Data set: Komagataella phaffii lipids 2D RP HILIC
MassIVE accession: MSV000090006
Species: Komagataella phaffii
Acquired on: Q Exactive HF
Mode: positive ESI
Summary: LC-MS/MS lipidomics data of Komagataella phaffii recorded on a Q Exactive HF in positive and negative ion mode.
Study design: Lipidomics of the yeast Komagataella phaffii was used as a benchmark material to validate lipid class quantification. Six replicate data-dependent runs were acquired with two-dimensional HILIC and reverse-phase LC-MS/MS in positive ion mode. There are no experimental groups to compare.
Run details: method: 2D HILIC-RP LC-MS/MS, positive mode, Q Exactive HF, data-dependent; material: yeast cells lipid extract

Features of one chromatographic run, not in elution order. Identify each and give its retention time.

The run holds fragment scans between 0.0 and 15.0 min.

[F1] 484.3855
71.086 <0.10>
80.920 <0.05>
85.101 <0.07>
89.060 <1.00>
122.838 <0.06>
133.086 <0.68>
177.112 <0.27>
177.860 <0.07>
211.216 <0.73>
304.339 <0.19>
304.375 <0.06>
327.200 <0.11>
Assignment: Ion C24H54NO8+, likely [M+NH4]+ of C24H50O8; structure open. Class: Organooxygen compounds. Retention 4.6 min.
Ranked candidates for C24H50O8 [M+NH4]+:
- CCCCCCCCCCOCCOCCOCCOCCOCCOCCOCCO 49%
- CC(C)CCCCCCCOCCOCCOCCOCCOCCOCCOCCO 4%
- not listed 47%
Annotated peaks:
- m/z 327.200 C14H31O8+ (C10H23N lost)
- m/z 177.112 C8H17O4+
- m/z 133.086 C6H13O3+
- m/z 89.060 C4H9O2+
- m/z 85.101 C6H13+
- m/z 71.086 C5H11+

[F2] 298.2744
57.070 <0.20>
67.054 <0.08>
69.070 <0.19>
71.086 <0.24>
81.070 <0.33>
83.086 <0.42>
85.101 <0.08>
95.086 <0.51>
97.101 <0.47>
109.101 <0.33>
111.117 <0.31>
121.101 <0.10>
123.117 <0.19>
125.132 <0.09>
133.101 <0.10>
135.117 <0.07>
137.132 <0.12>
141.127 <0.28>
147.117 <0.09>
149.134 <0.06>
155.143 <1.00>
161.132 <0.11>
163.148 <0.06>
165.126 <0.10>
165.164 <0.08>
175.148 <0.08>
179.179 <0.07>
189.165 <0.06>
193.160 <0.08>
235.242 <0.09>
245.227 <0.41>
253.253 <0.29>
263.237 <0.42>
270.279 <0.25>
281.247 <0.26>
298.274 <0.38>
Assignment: The ion is C18H36NO2+. Class: Fatty Acyls. Retention 4.6 min.
Annotated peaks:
- m/z 298.274 C18H36NO2+ precursor
- m/z 281.247 C18H33O2+ (NH3 lost)
- m/z 270.279 C17H36NO+ (CO lost)
- m/z 263.237 C18H31O+ (H2O + NH3 lost)
- m/z 253.253 C17H33O+ (CH3NO lost)
- m/z 245.227 C18H29+ (2 H2O + NH3 lost)
- m/z 235.242 C17H31+ (CH5NO2 lost)
- m/z 179.179 C13H23+ (C5H13NO2 lost)
- m/z 165.164 C12H21+ (C6H15NO2 lost)
- m/z 163.148 C12H19+ (C6H17NO2 lost)
- m/z 161.132 C12H17+ (C6H19NO2 lost)
- m/z 155.143 C10H19O+ (C8H17NO lost)
- m/z 147.117 C11H15+ (C7H21NO2 lost)
- m/z 141.127 C9H17O+ (C9H19NO lost)
- m/z 137.132 C10H17+ (C8H19NO2 lost)
- m/z 135.117 C10H15+ (C8H21NO2 lost)
- m/z 133.101 C10H13+ (C8H23NO2 lost)
- m/z 125.132 C9H17+ (C9H19NO2 lost)
- m/z 123.117 C9H15+ (C9H21NO2 lost)
- m/z 121.101 C9H13+ (C9H23NO2 lost)
- m/z 111.117 C8H15+ (C10H21NO2 lost)
- m/z 109.101 C8H13+ (C10H23NO2 lost)
- m/z 97.101 C7H13+
- m/z 95.086 C7H11+
- m/z 85.101 C6H13+
- m/z 83.086 C6H11+
- m/z 81.070 C6H9+
- m/z 71.086 C5H11+
- m/z 69.070 C5H9+
- m/z 67.054 C5H7+
- m/z 57.070 C4H9+

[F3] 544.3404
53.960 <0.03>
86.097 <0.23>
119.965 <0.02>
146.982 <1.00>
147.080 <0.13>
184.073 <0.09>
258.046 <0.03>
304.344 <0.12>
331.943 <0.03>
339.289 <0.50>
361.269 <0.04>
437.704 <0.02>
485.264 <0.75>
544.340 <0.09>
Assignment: Ion C26H52NNaO7P+, likely [M+Na]+ of C26H52NO7P; structure open. Class: Glycerophospholipids. Retention 5.7 min.
Annotated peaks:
- m/z 544.340 C26H52NNaO7P+ precursor
- m/z 485.264 C23H43NaO7P+ (C3H9N lost)
- m/z 147.080 C10H11O+
- m/z 146.982 C2H5NaO4P+
- m/z 86.097 C5H12N+

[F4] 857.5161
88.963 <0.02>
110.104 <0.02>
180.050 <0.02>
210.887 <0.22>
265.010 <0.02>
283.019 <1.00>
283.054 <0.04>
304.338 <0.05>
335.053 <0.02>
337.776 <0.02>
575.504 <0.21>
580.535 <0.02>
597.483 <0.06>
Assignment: Ion C43H79NaO13P+, likely [M+Na]+ of C43H79O13P; structure open. Class: Glycerophospholipids. Retention 6.1 min.
Annotated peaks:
- m/z 283.019 C6H13NaO9P+

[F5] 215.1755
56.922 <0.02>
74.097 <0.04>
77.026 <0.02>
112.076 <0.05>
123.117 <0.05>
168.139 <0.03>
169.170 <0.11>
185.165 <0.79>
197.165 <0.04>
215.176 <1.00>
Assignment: Ion C11H23N2O2+, likely [M+H]+ of C11H22N2O2; structure open. Retention 6.1 min.
Ranked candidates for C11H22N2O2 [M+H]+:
- CC1(C)CC(NC=O)CC(C)(C)N1CO (in silico) 14%
- N-(1-methoxy-2,2,6,6-tetramethylpiperidin-4-yl)formamide, CON1C(C)(C)CC(NC=O)CC1(C)C 3%
- not listed 83%
Annotated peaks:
- m/z 215.176 C11H23N2O2+ precursor
- m/z 197.165 C11H21N2O+ (H2O lost)
- m/z 185.165 C10H21N2O+ (CH2O lost)
- m/z 169.170 C10H21N2+ (CH2O2 lost)
- m/z 123.117 C9H15+ (C2H8N2O2 lost)
- m/z 112.076 C6H10NO+ (C5H13NO lost)
- m/z 74.097 C4H12N+ (C7H11NO2 lost)

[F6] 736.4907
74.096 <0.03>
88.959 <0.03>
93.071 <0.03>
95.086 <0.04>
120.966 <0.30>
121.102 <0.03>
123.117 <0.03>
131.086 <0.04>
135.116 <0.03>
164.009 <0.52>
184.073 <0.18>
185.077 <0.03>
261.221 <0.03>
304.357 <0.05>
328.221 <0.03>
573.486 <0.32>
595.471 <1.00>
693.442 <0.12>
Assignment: The ion is C39H72NNaO8P+. Class: Glycerophospholipids. Retention 5.0 min.
Annotated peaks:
- m/z 164.009 C2H8NNaO4P+
- m/z 95.086 C7H11+

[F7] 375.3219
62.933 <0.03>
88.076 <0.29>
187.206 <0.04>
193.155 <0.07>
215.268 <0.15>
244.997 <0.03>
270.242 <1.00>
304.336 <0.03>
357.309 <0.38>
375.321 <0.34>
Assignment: Ion C20H43N2O4+, likely [M+H]+ of C20H42N2O4; structure open. Class: Fatty Acyls. Retention 5.3 min.
Ranked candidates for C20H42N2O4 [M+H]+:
- CCCCCCCCCCCC(=O)N(CCO)CCN(CCO)CCO 48%
- not listed 52%
Annotated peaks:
- m/z 375.321 C20H43N2O4+ precursor
- m/z 270.242 C16H32NO2+ (C4H11NO2 lost)
- m/z 193.155 C8H21N2O3+ (C12H22O lost)
- m/z 88.076 C4H10NO+

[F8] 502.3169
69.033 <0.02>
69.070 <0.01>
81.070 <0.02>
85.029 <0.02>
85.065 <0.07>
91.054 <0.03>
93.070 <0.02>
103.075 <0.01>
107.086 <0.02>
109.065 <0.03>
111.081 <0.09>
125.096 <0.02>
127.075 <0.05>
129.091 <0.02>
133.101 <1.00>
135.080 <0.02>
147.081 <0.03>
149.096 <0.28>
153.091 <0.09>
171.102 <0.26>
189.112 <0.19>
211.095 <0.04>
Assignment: Level 3: C29H40O6 | [M+NH4]+ | CCCc1ccc(C2OC(C(O)CO)C3OC(c4ccc(CCC)cc4)OC(CCC)C3O2)cc1 or isomer. Retention 5.8 min.
Annotated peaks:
- m/z 189.112 C9H17O4+
- m/z 171.102 C9H15O3+
- m/z 153.091 C9H13O2+
- m/z 149.096 C10H13O+
- m/z 147.081 C10H11O+
- m/z 133.101 C10H13+
- m/z 109.065 C7H9O+
- m/z 91.054 C7H7+
- m/z 85.065 C5H9O+

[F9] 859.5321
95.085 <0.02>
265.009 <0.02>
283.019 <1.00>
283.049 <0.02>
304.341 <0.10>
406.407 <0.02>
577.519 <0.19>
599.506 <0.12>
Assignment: Ion C43H81NaO13P+, likely [M+Na]+ of C43H81O13P; structure open. Retention 6.1 min.
Annotated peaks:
- m/z 599.506 C39H67O4+
- m/z 283.019 C6H13NaO9P+

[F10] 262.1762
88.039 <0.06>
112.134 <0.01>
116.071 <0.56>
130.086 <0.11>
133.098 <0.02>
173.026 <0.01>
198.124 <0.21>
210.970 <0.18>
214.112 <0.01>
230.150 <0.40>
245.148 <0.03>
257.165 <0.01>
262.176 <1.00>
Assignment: Tentative composition C11H24N3O4+. Retention 5.6 min.
Annotated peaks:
- m/z 262.176 C11H24N3O4+ precursor
- m/z 230.150 C10H20N3O3+ (CH4O lost)
- m/z 198.124 C9H16N3O2+ (C2H8O2 lost)
- m/z 130.086 C6H12NO2+ (C5H12N2O2 lost)
- m/z 116.071 C5H10NO2+ (C6H14N2O2 lost)
- m/z 88.039 C3H6NO2+ (C8H18N2O2 lost)

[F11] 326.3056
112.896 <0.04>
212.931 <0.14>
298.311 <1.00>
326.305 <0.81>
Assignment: The ion is C20H40NO2+. Retention 6.6 min.
Annotated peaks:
- m/z 326.305 C20H40NO2+ precursor
- m/z 298.311 C19H40NO+ (CO lost)

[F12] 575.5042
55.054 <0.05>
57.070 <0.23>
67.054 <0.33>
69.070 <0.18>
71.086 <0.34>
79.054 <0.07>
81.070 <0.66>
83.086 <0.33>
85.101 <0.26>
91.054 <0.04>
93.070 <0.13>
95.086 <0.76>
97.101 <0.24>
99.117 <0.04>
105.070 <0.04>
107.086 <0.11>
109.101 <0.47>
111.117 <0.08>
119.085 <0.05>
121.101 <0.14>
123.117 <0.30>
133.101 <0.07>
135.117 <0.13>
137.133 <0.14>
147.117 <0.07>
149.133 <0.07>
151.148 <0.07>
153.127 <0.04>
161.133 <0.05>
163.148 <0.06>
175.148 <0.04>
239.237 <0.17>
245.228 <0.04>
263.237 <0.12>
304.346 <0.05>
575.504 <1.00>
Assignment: The ion is C37H67O4+. Class: Glycerolipids. Retention 5.0 min.
Annotated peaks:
- m/z 575.504 C37H67O4+ precursor
- m/z 263.237 C18H31O+
- m/z 245.228 C18H29+
- m/z 239.237 C16H31O+
- m/z 175.148 C13H19+
- m/z 163.148 C12H19+
- m/z 161.133 C12H17+
- m/z 153.127 C10H17O+
- m/z 151.148 C11H19+
- m/z 149.133 C11H17+
- m/z 147.117 C11H15+
- m/z 137.133 C10H17+
- m/z 135.117 C10H15+
- m/z 133.101 C10H13+
- m/z 123.117 C9H15+
- m/z 121.101 C9H13+
- m/z 119.085 C9H11+
- m/z 111.117 C8H15+
- m/z 109.101 C8H13+
- m/z 107.086 C8H11+
- m/z 105.070 C8H9+
- m/z 99.117 C7H15+
- m/z 97.101 C7H13+
- m/z 95.086 C7H11+
- m/z 93.070 C7H9+
- m/z 91.054 C7H7+
- m/z 85.101 C6H13+
- m/z 83.086 C6H11+
- m/z 81.070 C6H9+
- m/z 79.054 C6H7+
- m/z 71.086 C5H11+
- m/z 69.070 C5H9+
- m/z 67.054 C5H7+
- m/z 57.070 C4H9+
- m/z 55.054 C4H7+

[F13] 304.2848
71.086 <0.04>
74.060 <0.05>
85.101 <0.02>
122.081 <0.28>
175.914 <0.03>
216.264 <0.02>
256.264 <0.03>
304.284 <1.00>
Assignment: The ion is C17H38NO3+. Retention 4.7 min.
Ranked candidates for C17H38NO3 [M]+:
- CCCCCCCCCCCCC[N+](O)(CCO)CCO (in silico) 12%
- not listed 88%
Annotated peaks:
- m/z 304.284 C17H38NO3+ precursor
- m/z 256.264 C16H34NO+ (CH4O2 lost)
- m/z 122.081 C4H12NO3+ (C13H26 lost)
- m/z 85.101 C6H13+
- m/z 74.060 C3H8NO+
- m/z 71.086 C5H11+

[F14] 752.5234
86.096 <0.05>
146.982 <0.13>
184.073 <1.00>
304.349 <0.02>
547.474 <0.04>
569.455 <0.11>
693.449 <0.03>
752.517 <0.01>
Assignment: The ion is C40H76NNaO8P+. Class: Glycerophospholipids. Retention 5.0 min.
Annotated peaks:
- m/z 752.517 C40H76NNaO8P+ precursor
- m/z 547.474 C35H63O4+
- m/z 146.982 C2H5NaO4P+
- m/z 86.096 C5H12N+

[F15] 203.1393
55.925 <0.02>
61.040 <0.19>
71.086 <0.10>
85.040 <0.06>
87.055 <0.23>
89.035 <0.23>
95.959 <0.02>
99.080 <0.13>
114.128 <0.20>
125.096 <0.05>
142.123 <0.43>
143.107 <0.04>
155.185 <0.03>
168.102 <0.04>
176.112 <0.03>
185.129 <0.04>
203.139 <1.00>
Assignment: The ion is C9H19N2O3+. Retention 5.5 min.
Annotated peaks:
- m/z 203.139 C9H19N2O3+ precursor
- m/z 185.129 C9H17N2O2+ (H2O lost)
- m/z 168.102 C9H14NO2+ (H2O + NH3 lost)
- m/z 143.107 C8H15O2+ (CH4N2O lost)
- m/z 142.123 C8H16NO+ (CH3NO2 lost)
- m/z 125.096 C8H13O+ (CH6N2O2 lost)
- m/z 114.128 C7H16N+ (C2H3NO3 lost)
- m/z 99.080 C6H11O+ (C3H8N2O2 lost)
- m/z 89.035 C2H5N2O2+ (C7H14O lost)
- m/z 87.055 C3H7N2O+ (C6H12O2 lost)
- m/z 85.040 C3H5N2O+ (C6H14O2 lost)
- m/z 71.086 C5H11+ (C4H8N2O3 lost)

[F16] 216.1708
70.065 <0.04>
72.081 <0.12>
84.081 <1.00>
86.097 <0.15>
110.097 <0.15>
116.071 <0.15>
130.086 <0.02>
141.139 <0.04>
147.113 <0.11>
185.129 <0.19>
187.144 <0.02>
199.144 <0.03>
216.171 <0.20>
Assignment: Ion C10H22N3O2+, likely [M+H]+ of C10H21N3O2; structure open. Retention 6.5 min.
Annotated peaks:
- m/z 216.171 C10H22N3O2+ precursor
- m/z 185.129 C9H17N2O2+ (CH5N lost)
- m/z 147.113 C6H15N2O2+ (C4H7N lost)
- m/z 141.139 C8H17N2+ (C2H5NO2 lost)
- m/z 116.071 C5H10NO2+ (C5H12N2 lost)
- m/z 110.097 C7H12N+ (C3H10N2O2 lost)
- m/z 86.097 C5H12N+ (C5H10N2O2 lost)
- m/z 84.081 C5H10N+ (C5H12N2O2 lost)
- m/z 72.081 C4H10N+ (C6H12N2O2 lost)
- m/z 70.065 C4H8N+ (C6H14N2O2 lost)
